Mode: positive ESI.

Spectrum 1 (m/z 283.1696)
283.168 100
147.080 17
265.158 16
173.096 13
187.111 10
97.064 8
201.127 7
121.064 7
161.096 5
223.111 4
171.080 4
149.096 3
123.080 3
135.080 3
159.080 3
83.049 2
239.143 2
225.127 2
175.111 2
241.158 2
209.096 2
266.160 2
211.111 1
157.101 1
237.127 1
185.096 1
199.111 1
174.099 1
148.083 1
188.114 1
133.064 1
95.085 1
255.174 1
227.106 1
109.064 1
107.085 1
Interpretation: The ion is C19H23O2+. Confidence 1.00. RT = 5.7 min.
Annotated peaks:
83.049 C5H7O+
95.085 C7H11+
97.064 C6H9O+
107.085 C8H11+
109.064 C7H9O+
121.064 C8H9O+
123.080 C8H11O+
133.064 C9H9O+
135.080 C9H11O+
147.080 C10H11O+
149.096 C10H13O+
157.101 C12H13+
159.080 C11H11O+
161.096 C11H13O+
171.080 C12H11O+
173.096 C12H13O+
175.111 C12H15O+
185.096 C13H13O+ (loss of C6H10O)
187.111 C13H15O+ (loss of C6H8O)
199.111 C14H15O+ (loss of C5H8O)
201.127 C14H17O+ (loss of C5H6O)
209.096 C15H13O+ (loss of C4H10O)
211.111 C15H15O+ (loss of C4H8O)
223.111 C16H15O+ (loss of C3H8O)
225.127 C16H17O+ (loss of C3H6O)
227.106 C15H15O2+ (loss of C4H8)
237.127 C17H17O+ (loss of C2H6O)
239.143 C17H19O+ (loss of C2H4O)
241.158 C17H21O+ (loss of C2H2O)
255.174 C18H23O+ (loss of CO)
265.158 C19H21O+ (loss of H2O)
283.168 C19H23O2+ (precursor)

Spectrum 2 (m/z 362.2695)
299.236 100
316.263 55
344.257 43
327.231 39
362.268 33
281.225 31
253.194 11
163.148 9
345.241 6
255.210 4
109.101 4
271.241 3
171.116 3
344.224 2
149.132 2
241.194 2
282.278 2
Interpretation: The ion is C22H36NO3+. Confidence 0.99. RT = 5.9 min.
Annotated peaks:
163.148 C12H19+
253.194 C19H25+
255.210 C19H27+
281.225 C21H29+ (loss of CH7NO3)
299.236 C21H31O+ (loss of CH5NO2)
316.263 C21H34NO+ (loss of CH2O2)
327.231 C22H31O2+ (loss of H2O + NH3)
344.257 C22H34NO2+ (loss of H2O)
345.241 C22H33O3+ (loss of NH3)
362.268 C22H36NO3+ (precursor)

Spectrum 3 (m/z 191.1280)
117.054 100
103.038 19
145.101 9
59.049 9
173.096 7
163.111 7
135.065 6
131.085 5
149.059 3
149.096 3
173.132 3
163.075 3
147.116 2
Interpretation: C9H19O4+; most likely C9H18O4 as [M+H]+. No structure assigned. Confidence 0.94. RT = 6.1 min.
Annotated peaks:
59.049 C3H7O+
103.038 C4H7O3+ (loss of C5H12O)
117.054 C5H9O3+ (loss of C4H10O)
135.065 C5H11O4+ (loss of C4H8)

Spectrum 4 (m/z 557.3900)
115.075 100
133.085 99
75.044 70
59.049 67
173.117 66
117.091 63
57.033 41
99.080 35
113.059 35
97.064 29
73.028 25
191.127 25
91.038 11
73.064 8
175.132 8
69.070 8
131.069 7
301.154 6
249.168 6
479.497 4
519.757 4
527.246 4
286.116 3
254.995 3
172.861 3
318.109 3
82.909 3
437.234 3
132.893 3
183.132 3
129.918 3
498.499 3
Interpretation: C27H57O11+; most likely C27H56O11 as [M+H]+. No structure assigned. Confidence 0.95. RT = 6.5 min.
Annotated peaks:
57.033 C3H5O+
59.049 C3H7O+
69.070 C5H9+
73.028 C3H5O2+
73.064 C4H9O+
75.044 C3H7O2+
91.038 C3H7O3+
97.064 C6H9O+
99.080 C6H11O+
113.059 C6H9O2+
115.075 C6H11O2+
117.091 C6H13O2+
131.069 C6H11O3+
133.085 C6H13O3+
173.117 C9H17O3+
175.132 C9H19O3+
191.127 C9H19O4+
249.168 C12H25O5+

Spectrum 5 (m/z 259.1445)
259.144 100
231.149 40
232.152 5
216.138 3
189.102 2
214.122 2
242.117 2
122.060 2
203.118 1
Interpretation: The ion is C15H19N2O2+. Confidence 1.00. RT = 6.5 min.
Annotated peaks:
189.102 C11H13N2O+ (loss of C4H6O)
214.122 C14H16NO+ (loss of CH3NO)
216.138 C14H18NO+ (loss of HNCO)
231.149 C14H19N2O+ (loss of CO)
259.144 C15H19N2O2+ (precursor)

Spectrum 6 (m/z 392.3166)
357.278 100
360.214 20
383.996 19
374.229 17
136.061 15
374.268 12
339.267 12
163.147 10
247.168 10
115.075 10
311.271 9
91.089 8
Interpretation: The ion is C24H42NO3+. Likely class: Steroids and steroid derivatives. Confidence 0.94. RT = 6.5 min.
Annotated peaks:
115.075 C6H11O2+
163.147 C12H19+
247.168 C16H23O2+
311.271 C23H35+ (loss of CH7NO3)
339.267 C24H35O+ (loss of 2 H2O + NH3)
357.278 C24H37O2+ (loss of H2O + NH3)

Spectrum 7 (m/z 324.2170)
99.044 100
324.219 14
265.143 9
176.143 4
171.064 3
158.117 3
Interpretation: The ion is C18H30NO4+. Confidence 1.00. RT = 6.8 min.
Annotated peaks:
99.044 C5H7O2+
265.143 C15H21O4+ (loss of C3H9N)
324.219 C18H30NO4+ (precursor)

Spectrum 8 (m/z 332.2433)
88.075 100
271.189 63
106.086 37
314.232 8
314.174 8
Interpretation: C17H34NO5+; most likely C17H33NO5 as [M+H]+. No structure assigned. Confidence 1.00. RT = 6.8 min.
Ranked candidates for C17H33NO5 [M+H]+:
O=C(O)CCCCCCCCCCCC(=O)OCCNCCO (in silico), p=0.21
none of these, p=0.79
Annotated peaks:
88.075 C4H10NO+
106.086 C4H12NO2+
271.189 C15H27O4+ (loss of C2H7NO)
314.232 C17H32NO4+ (loss of H2O)

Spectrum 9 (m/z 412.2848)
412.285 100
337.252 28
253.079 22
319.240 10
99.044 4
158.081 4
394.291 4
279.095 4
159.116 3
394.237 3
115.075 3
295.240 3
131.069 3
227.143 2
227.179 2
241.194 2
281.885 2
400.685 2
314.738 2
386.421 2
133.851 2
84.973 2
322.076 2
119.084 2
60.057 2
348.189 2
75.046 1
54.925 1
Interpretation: The ion is C26H38NO3+. Confidence 0.95. RT = 6.8 min.
Annotated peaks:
99.044 C5H7O2+
115.075 C6H11O2+
119.084 C9H11+
131.069 C6H11O3+
158.081 C7H12NO3+
159.116 C12H15+
227.143 C16H19O+
227.179 C17H23+
241.194 C18H25+
295.240 C22H31+
319.240 C24H31+ (loss of C2H7NO3)
337.252 C24H33O+ (loss of C2H5NO2)
412.285 C26H38NO3+ (precursor)

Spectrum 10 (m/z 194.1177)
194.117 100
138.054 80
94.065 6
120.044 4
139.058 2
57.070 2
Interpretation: The ion is C11H16NO2+. Confidence 1.00. RT = 7.0 min.
Annotated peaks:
94.065 C6H8N+
120.044 C7H6NO+ (loss of C4H10O)
138.054 C7H8NO2+ (loss of C4H8)
194.117 C11H16NO2+ (precursor)

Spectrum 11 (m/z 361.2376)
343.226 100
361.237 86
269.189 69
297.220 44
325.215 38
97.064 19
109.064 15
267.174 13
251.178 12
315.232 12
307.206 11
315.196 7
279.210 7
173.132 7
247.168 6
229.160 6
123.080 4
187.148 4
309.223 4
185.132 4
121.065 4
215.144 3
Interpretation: The ion is C22H33O4+. Likely class: Steroids and steroid derivatives. Confidence 1.00. RT = 7.1 min.
Annotated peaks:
97.064 C6H9O+
109.064 C7H9O+
123.080 C8H11O+
173.132 C13H17+
187.148 C14H19+
247.168 C16H23O2+
251.178 C19H23+
267.174 C19H23O+ (loss of C3H10O3)
269.189 C19H25O+ (loss of C3H8O3)
279.210 C21H27+ (loss of CH6O4)
297.220 C21H29O+ (loss of CH2O2 + H2O)
315.232 C21H31O2+ (loss of CH2O2)
325.215 C22H29O2+ (loss of 2 H2O)
343.226 C22H31O3+ (loss of H2O)
361.237 C22H33O4+ (precursor)

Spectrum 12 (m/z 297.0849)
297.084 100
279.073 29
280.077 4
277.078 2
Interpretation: Best structure, with high confidence: Flunixin, Cc1c(Nc2ncccc2C(=O)O)cccc1C(F)(F)F (C14H11F3N2O2, [M+H]+). Likely class: Benzene and substituted derivatives. Confidence 0.96. RT = 7.2 min.
Ranked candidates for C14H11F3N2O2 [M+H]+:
Flunixin, Cc1c(Nc2ncccc2C(=O)O)cccc1C(F)(F)F, p=0.96
none of these, p=0.04
Annotated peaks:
277.078 C14H11F2N2O2+ (loss of HF)
279.073 C14H10F3N2O+ (loss of H2O)
297.084 C14H12F3N2O2+ (precursor)

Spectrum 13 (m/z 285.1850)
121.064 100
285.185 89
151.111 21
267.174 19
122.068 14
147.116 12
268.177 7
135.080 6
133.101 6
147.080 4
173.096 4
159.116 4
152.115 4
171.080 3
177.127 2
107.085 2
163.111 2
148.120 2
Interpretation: [M+H]+ of Androsta-1,4-Dien-3,17-Dione (C19H24O2); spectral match. C1=CC2(C)C(=CC1=O)CCC1C2CCC2(C)C(=O)CCC12. RT = 7.3 min.
Annotated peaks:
107.085 C8H11+
121.064 C8H9O+
133.101 C10H13+
135.080 C9H11O+
147.080 C10H11O+
147.116 C11H15+
151.111 C10H15O+
159.116 C12H15+
171.080 C12H11O+
173.096 C12H13O+
177.127 C12H17O+
267.174 C19H23O+ (loss of H2O)
285.185 C19H25O2+ (precursor)

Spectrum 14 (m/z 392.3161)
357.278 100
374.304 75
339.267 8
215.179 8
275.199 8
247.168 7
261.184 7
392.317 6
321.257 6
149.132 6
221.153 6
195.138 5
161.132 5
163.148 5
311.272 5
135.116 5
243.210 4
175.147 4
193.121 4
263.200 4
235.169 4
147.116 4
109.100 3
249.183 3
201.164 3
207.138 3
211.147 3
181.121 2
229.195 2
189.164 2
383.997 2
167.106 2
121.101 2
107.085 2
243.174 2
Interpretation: C24H42NO3+; most likely C24H41NO3 as [M+H]+. No structure assigned. Confidence 0.75. RT = 7.4 min.
Ranked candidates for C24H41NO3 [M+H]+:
CC(CCC(=O)O)C1CCC2C3C(O)CC4CC(N)CCC4(C)C3CCC12C, p=0.11
CC(CCC(=O)O)C1CCC2C3CCC4CC(N)CCC4(C)C3CC(O)C12C, p=0.08
none of these, p=0.81
Annotated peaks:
135.116 C10H15+
149.132 C11H17+
161.132 C12H17+
163.148 C12H19+
195.138 C12H19O2+
215.179 C16H23+
221.153 C14H21O2+
243.210 C18H27+
247.168 C16H23O2+
261.184 C17H25O2+
275.199 C18H27O2+
311.272 C23H35+ (loss of CH7NO3)
321.257 C24H33+ (loss of H9NO3)
339.267 C24H35O+ (loss of 2 H2O + NH3)
357.278 C24H37O2+ (loss of H2O + NH3)
374.304 C24H40NO2+ (loss of H2O)
392.317 C24H42NO3+ (precursor)

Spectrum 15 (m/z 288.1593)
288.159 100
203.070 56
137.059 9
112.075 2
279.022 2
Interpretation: The ion is C17H22NO3+. Confidence 1.00. RT = 7.4 min.
Annotated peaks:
112.075 C6H10NO+
137.059 C8H9O2+
203.070 C12H11O3+ (loss of C5H11N)
288.159 C17H22NO3+ (precursor)

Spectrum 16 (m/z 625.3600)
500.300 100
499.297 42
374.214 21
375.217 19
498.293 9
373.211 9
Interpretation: No annotation. RT = 7.5 min

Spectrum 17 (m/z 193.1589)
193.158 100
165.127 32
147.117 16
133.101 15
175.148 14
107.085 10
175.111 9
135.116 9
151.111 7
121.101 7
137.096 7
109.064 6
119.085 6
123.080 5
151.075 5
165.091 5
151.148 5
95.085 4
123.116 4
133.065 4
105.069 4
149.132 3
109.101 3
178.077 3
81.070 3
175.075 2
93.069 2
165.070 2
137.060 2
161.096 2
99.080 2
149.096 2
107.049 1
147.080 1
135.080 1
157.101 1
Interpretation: The ion is C13H21O+. Confidence 1.00. RT = 7.6 min.
Annotated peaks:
81.070 C6H9+
93.069 C7H9+
95.085 C7H11+ (loss of C6H10O)
99.080 C6H11O+ (loss of C7H10)
105.069 C8H9+ (loss of C5H12O)
107.049 C7H7O+ (loss of C6H14)
107.085 C8H11+ (loss of C5H10O)
109.064 C7H9O+ (loss of C6H12)
109.101 C8H13+ (loss of C5H8O)
119.085 C9H11+ (loss of C4H10O)
121.101 C9H13+ (loss of C4H8O)
123.080 C8H11O+ (loss of C5H10)
123.116 C9H15+ (loss of C4H6O)
133.101 C10H13+ (loss of C3H8O)
135.116 C10H15+ (loss of C3H6O)
137.096 C9H13O+ (loss of C4H8)
147.117 C11H15+ (loss of C2H6O)
149.096 C10H13O+ (loss of C3H8)
149.132 C11H17+ (loss of C2H4O)
151.111 C10H15O+ (loss of C3H6)
151.148 C11H19+ (loss of C2H2O)
165.127 C11H17O+ (loss of C2H4)
175.148 C13H19+ (loss of H2O)
193.158 C13H21O+ (precursor)

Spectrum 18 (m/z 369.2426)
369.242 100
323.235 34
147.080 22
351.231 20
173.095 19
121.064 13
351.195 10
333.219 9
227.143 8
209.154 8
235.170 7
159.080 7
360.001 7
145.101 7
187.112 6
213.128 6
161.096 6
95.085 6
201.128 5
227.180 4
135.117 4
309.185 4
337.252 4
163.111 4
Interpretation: The ion is C24H33O3+. Confidence 1.00. RT = 7.8 min.
Ranked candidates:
7alpha-Hydroxy-3-oxochola-1,4-dien-24-oic Acid, CC(CCC(=O)O)C1CCC2C3C(O)CC4=CC(=O)C=CC4(C)C3CCC12C as [M+H-H2O]+, p=0.32
CC12C=CC(=O)C=C1CCC1C2CCC2(C)C(C(CO)CCC(=O)O)CCC12 as [M+H-H2O]+, p=0.04
3-Oxochola-1,4,6-trien-24-oic acid, CC(CCC(=O)O)C1CCC2C3C=CC4=CC(=O)C=CC4(C)C3CCC12C as [M+H]+, p=0.04
CCCC1CC2C3CCC4=CC(=O)C=CC4(C)C3=CCC2(C)C1C(=O)CO as [M+H]+, p=0.03
CC(CCC(=O)O)C1CCC2C3CC(O)C4=CC(=O)C=CC4(C)C3CCC12C as [M+H-H2O]+, p=0.03
none of these, p=0.54
Annotated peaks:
95.085 C7H11+
121.064 C8H9O+
135.117 C10H15+
145.101 C11H13+
147.080 C10H11O+
159.080 C11H11O+
161.096 C11H13O+
163.111 C11H15O+
173.095 C12H13O+
187.112 C13H15O+
213.128 C15H17O+
227.143 C16H19O+
227.180 C17H23+
323.235 C23H31O+ (loss of CH2O2)
333.219 C24H29O+ (loss of 2 H2O)
351.231 C24H31O2+ (loss of H2O)
369.242 C24H33O3+ (precursor)

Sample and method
Source given for the study: environmental samples
Acquired on: LTQ Orbitrap Elite
Study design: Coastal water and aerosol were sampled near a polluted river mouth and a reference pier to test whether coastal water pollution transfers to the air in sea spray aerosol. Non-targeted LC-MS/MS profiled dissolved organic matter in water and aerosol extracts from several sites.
Site: Tijuana River
Method: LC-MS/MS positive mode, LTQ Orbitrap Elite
Latitude and longitude as deposited: 32.55 N, 117.08 W
Extract: PPL solid-phase extraction
Setting: river water (Tijuana River)
Material: seawater or river water
Study: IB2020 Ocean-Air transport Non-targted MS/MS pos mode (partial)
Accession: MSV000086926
